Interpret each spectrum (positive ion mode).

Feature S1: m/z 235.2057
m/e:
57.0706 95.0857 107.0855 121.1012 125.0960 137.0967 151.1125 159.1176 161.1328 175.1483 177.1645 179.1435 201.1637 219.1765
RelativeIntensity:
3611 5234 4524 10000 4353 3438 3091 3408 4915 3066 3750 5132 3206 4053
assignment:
[C4H9+] [C7H11+] [C8H11+] [C9H13+] [C8H13O+] [C9H13O+] [C10H15O+] - [C12H17+] [C13H19+] [C13H21+] [C12H19O+] [C15H21+] -
Call: Ion formula C16H27O+; adduct and structure open. Estimated probability 0.98. RT 143 s.
Ranked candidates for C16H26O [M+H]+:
  6,10,12-trimethyltrideca-3,5,9-trien-2-one, CC(=O)C=CC=C(C)CCC=C(C)CC(C)C: 0.14
  4,8,12-trimethyltrideca-3,7,11-trien-2-one, CC(=O)C=C(C)CCC=C(C)CCC=C(C)C: 0.11
  3,6-dimethyl-6-(6-methylhept-5-en-2-yl)cyclohex-2-en-1-one, CC(C)=CCCC(C)C1(C)CCC(C)=CC1=O: 0.07
  none of these: 0.68

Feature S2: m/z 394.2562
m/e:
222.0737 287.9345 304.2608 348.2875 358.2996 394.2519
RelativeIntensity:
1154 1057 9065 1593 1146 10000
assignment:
[C9H13NNaO4+] - [C18H35NNaO+] - - -
Call: Ion formula C20H37NNaO5+; adduct and structure open. Estimated probability 0.91. RT 152 s.
Ranked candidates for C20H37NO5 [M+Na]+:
  2-(hexadecanoylamino)butanedioic acid, CCCCCCCCCCCCCCCC(=O)NC(CC(=O)O)C(=O)O: 0.16
  none of these: 0.84

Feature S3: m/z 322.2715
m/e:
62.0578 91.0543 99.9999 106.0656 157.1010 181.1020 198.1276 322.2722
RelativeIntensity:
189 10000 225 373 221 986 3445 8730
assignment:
- [C7H7+] - - - - - [C18H37NNaO2+ precursor]
Call: Ion formula C18H37NNaO2+; adduct and structure open. This ion alone may not settle the call. Estimated probability 0.94. RT 151 s.

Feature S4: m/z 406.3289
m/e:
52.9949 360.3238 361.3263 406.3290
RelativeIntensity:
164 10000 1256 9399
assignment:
- [C22H43NNaO+] - [C23H45NNaO3+ precursor]
Call: Ion formula C23H45NNaO3+; adduct and structure open. Estimated probability 0.91. RT 171 s.
Ranked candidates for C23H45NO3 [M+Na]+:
  11-(dodecanoylamino)undecanoic acid, CCCCCCCCCCCC(=O)NCCCCCCCCCCC(=O)O: 0.10
  Serinolamide A, CCCCCCCCCCCCCC=CCCC(=O)N(C)C(CO)COC: 0.04
  none of these: 0.86

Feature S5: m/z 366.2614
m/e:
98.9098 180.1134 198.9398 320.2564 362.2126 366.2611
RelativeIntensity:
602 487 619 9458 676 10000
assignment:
- - - [C18H35NNaO2+] - [C19H37NNaO4+ precursor]
Call: Ion formula C19H37NNaO4+; adduct and structure open. Estimated probability 0.90. RT 145 s.

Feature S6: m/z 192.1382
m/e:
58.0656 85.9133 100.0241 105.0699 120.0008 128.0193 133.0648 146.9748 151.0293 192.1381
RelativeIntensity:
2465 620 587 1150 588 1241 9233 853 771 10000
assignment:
[C3H8N+] - - [C8H9+] - - [C9H9O+] - - [C12H18NO+ precursor]
Call: Ion formula C12H18NO+; adduct and structure open. Estimated probability 0.91. RT 114 s.
Ranked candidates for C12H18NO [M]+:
  (4-acetylphenyl)methyl-trimethylazanium, CC(=O)c1ccc(C[N+](C)(C)C)cc1: 0.30
  none of these: 0.70

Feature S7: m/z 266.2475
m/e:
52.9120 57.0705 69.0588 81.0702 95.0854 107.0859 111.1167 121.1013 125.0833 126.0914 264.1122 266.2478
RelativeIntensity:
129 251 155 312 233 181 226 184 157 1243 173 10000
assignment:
- [C4H9+] - [C6H9+] [C7H11+] [C8H11+] [C8H15+] [C9H13+] - [C7H12NO+] - [C17H32NO+ precursor]
Call: Ion formula C17H32NO+; adduct and structure open. Estimated probability 0.96. RT 155 s.

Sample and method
Acquired on: Q Exactive
Run type: blank
Dataset: ONR Primary - Rat - fecal
